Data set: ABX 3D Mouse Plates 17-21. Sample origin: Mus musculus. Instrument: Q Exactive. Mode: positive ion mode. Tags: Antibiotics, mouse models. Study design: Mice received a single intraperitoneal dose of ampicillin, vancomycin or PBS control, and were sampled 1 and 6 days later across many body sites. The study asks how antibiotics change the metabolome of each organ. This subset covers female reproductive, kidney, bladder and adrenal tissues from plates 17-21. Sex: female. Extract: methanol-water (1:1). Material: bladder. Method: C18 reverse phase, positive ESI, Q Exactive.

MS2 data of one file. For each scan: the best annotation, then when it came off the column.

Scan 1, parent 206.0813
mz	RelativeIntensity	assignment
86.9186	3
100.1122	5
101.1153	4
115.9640	4
116.0528	3
118.0651	67	C8H8N+ (C3H4O3 lost)
130.0650	46	C9H8N+ indolylmethyl (quinolinium)
131.0733	2
132.0806	16	C9H10N+ (C2H2O3 lost)
144.0805	10	C10H10N+ (CH2O3 lost)
146.0600	48	C9H8NO+ (C2H4O2 lost)
160.0756	82	C10H10NO+ (CH2O2 lost)
161.0783	3
170.0596	40	C11H8NO+ (2 H2O lost)
188.0701	100	C11H10NO2+ (H2O lost)
189.0735	8
206.0810	76	C11H12NO3+ precursor
Identity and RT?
C11H11NO3, seen as [M+H]+. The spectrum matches Indolelactic acid, O=C(O)C(O)Cc1c[nH]c2ccccc12 (MSI level 2). tR 2.8 min.

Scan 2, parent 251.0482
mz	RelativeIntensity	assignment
77.8701	5
88.0391	52	C3H6NO2+
88.0701	5
120.0441	51	C7H6NO+
147.0555	100	C8H7N2O+
178.0321	9	C9H8NOS+ (C2H3NO2 lost)
187.9162	8
205.9279	7
251.0484	12	C11H11N2O3S+ precursor
Annotation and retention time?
Ion C11H11N2O3S+, likely [M+H]+ of C11H10N2O3S; structure open. Estimated probability 0.95. tR 1.5 min.
Chance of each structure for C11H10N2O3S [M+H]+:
- 0.26 O=C(O)C1CSC2(N1)C(=O)Nc1ccccc12
- 0.09 O=C(O)C1CSC2Nc3ccccc3C(=O)N21 (in silico)
- 0.65 not listed

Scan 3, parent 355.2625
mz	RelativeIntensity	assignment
103.1283	7
145.1014	26	C11H13+
147.1166	10	C11H15+
158.1833	7
159.1167	37	C12H15+
161.1321	8	C12H17+
173.1323	9	C13H17+
213.1639	8	C16H21+
222.1251	7
294.2118	8
337.2503	11
355.2627	100	C24H35O2+ precursor
What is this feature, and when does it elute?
Ion formula probably C24H35O2+. Estimated probability 0.88. tR 4.2 min.

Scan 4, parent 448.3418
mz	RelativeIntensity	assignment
60.0812	13	C3H10N+
66.9428	5
67.0545	9	C5H7+
79.0542	8	C6H7+
85.0285	100	C4H5O2+
113.8866	6
168.1494	6
300.1044	8
448.3430	42	C27H46NO4+ precursor
Annotation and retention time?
Ion formula C27H46NO4+; adduct and structure open. Class: Fatty Acyls. Estimated probability 1.00. tR 6.4 min.

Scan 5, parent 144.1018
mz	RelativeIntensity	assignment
55.9348	1
58.0655	2	C3H8N+ (C4H6O2 lost)
84.0443	3	C4H6NO+ (C3H8O lost)
84.0808	11	C5H10N+ (C2H4O2 lost)
84.9598	13
85.0285	51	C4H5O2+ (C3H9N lost)
98.0600	17	C5H8NO+ (C2H6O lost)
99.0439	2	C5H7O2+ (C2H7N lost)
121.9662	3
122.0190	12
126.0913	3	C7H12NO+ (H2O lost)
126.9552	5
128.9504	1
130.9816	6
144.1018	100	C7H14NO2+ precursor
Annotation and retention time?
Ion formula C7H14NO2+; adduct and structure open. Estimated probability 0.98. tR 0.4 min.
Chance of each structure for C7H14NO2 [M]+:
- 0.20 4-(trimethylammonio)but-2-enoate, C[N+](C)(C)CC=CC(=O)O
- 0.80 not listed

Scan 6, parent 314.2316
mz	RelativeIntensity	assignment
60.0811	7	C3H10N+
73.0287	3
85.0285	100	C4H5O2+
135.1167	2	C10H15+
149.1962	2
153.1274	8	C10H17O+
157.0495	3
255.1587	20	C14H23O4+ (C3H9N lost)
300.1203	2
314.2318	41	C17H32NO4+ precursor
Which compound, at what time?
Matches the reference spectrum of CAR 10:1: C17H32NO4, ion [M]+. (acylcarnitine). tR 4.2 min.

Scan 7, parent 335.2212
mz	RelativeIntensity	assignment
55.0546	32	C4H7+
79.0542	12	C6H7+
81.0337	18	C5H5O+
81.0697	9	C6H9+
83.0492	42	C5H7O+
91.0542	22	C7H7+
93.0699	12	C7H9+
99.0441	13	C5H7O2+
101.0595	100	C5H9O2+
105.0697	22	C8H9+
111.0440	87	C6H7O2+
117.0697	11	C9H9+
119.0854	25	C9H11+
121.0646	42	C8H9O+
129.0547	49	C6H9O3+
131.0852	10	C10H11+
147.0805	43	C10H11O+
173.1319	10	C13H17+
181.0859	25	C10H13O3+
189.1629	12	C14H21+
317.2114	11	C20H29O3+ (H2O lost)
335.2231	20	C20H31O4+ precursor
What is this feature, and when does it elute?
Ion formula C20H31O4+; adduct and structure open. Estimated probability 1.00. tR 3.9 min.
Chance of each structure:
- 0.25 PGI2, CCCCCC(O)C=CC1C(O)CC2OC(=CCCCC(=O)O)CC21 as [M+H-H2O]+
- 0.08 6-keto-PGF1a, CCCCCC(O)C=CC1C(O)CC(O)C1CC(=O)CCCCC(=O)O as [M+H-2H2O]+
- 0.67 not listed

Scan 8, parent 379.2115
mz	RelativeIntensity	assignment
74.8920	5
97.0645	6	C6H9O+
121.0647	100	C8H9O+
143.0853	8	C11H11+
145.1009	9	C11H13+
147.1166	30	C11H15+
148.1248	10
157.1013	12	C12H13+
267.1757	7
269.1883	8
279.1736	10	C20H23O+
297.1844	7	C20H25O2+ (CH6O4 lost)
302.0778	7
307.1695	14	C21H23O2+ (H8O4 lost)
325.1802	12	C21H25O3+ (3 H2O lost)
343.1908	24	C21H27O4+ (2 H2O lost)
379.2098	61	C21H31O6+ precursor
Which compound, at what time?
Ion C21H31O6+, likely [M+H]+ of C21H30O6; structure open. Class: Steroids and steroid derivatives. Estimated probability 0.81. tR 3.3 min.
Chance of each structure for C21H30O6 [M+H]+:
- 0.21 CC12CCC(=O)C=C1CCC1C2C(O)CC2(C)C1CCC2(O)C(=O)C(O)O
- 0.13 18-hydroxycortisol, CC12CCC(=O)C=C1CCC1C2C(O)CC2(CO)C1CCC2(O)C(=O)CO
- 0.08 CC12CCC(=O)CC1=CCC1C2C(O)CC2(C)C1CC(O)C2(O)C(=O)CO
- 0.07 CC12CCC(=O)C=C1CCC1C2C(O)CC2(C)C(O)(C(=O)CO)CCC12O
- 0.05 CC12CCC(=O)C=C1CCC1C2C(O)(O)CC2(C)C1CCC2(O)C(=O)CO
- 0.46 not listed

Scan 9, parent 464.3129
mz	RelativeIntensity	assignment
55.0547	4
56.0498	3
67.0544	4
70.0654	4
81.0700	5	C6H9+
83.0858	5	C6H11+
84.0810	12	C5H10N+
94.9316	3
95.0856	7	C7H11+
151.0340	3
178.0105	3
197.1843	3
247.1454	3
292.2993	100	C20H38N+
292.3300	5
293.3009	10
310.3094	66	C20H40NO+
390.2772	6	C20H41NO4P+ (C3H6O2 lost)
404.8372	3
446.3032	23	C23H45NO5P+ (H2O lost)
447.3082	3
464.3172	21	C23H47NO6P+ precursor
Annotation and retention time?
Level 3: related to LPE O-16:1, with +C2H2 (+26.0157 Da). Formula C23H46NO6P, [M+H]+. Probably C2H2 more (two carbons and a double bond); the site is not known. The link is tentative. tR 6.5 min.

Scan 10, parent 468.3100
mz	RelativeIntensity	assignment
60.0812	3	C3H10N+
86.0965	19	C5H12N+
94.0884	3
104.1070	88	C5H14NO+
124.9999	14	C2H6O4P+
184.0733	100	C5H15NO4P+
244.1967	3
285.2421	3	C17H33O3+
365.3326	3
436.4541	3
450.2990	5	C22H45NO6P+ (H2O lost)
468.3087	16	C22H47NO7P+ precursor
Identity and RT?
[M]+ of LPC 14:0, C22H47NO7P; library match, given at the level the spectrum supports. tR 5.6 min.
